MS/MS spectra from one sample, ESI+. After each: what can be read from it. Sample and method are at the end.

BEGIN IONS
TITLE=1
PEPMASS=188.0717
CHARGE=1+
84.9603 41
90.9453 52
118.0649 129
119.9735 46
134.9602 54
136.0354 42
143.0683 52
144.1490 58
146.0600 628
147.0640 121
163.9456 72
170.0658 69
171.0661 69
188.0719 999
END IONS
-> The ion is C11H10NO2+. RT = 80 s.
Fragment ions: 188.0719 C11H10NO2+ (precursor) | 146.0600 C9H8NO+ (C2H2O lost) | 118.0649 C8H8N+ (C3H2O2 lost)

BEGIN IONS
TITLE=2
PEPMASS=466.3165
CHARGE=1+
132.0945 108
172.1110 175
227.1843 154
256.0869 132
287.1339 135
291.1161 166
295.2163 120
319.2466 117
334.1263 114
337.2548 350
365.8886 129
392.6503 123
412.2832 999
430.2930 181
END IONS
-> The ion is C26H44NO6+. RT = 206 s.
Fragment ions: 430.2930 C26H40NO4+ (2 H2O lost) | 412.2832 C26H38NO3+ (3 H2O lost) | 319.2466 C17H35O5+ | 172.1110 C12H14N+

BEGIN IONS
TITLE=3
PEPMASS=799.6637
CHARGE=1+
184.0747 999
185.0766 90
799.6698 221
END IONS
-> [M+H]+ of SM 41:2;O2, C46H91N2O6P. RT = 322 s

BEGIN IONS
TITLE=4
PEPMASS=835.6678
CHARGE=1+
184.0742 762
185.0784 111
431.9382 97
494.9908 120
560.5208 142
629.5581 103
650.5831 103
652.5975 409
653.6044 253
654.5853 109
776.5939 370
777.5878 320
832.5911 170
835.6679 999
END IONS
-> The ion is C47H93N2NaO6P+. Likely class: Sphingolipids. This ion alone may not settle the call. RT = 365 s.
Fragment ions: 835.6679 C47H93N2NaO6P+ (precursor) | 777.5878 C43H83N2NaO6P+ (C4H10 lost) | 776.5939 C44H84NNaO6P+ (C3H9N lost)

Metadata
Organism: Homo sapiens
Acquired on: maXis
Preparation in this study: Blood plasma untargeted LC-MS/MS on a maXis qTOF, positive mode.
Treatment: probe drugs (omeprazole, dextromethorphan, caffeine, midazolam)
Material: blood plasma
Time: 030 min after dosing
Clinical group: after antibiotics
Method: LC-MS/MS positive mode maXis
Title: INN - Drug Metabolism Blood
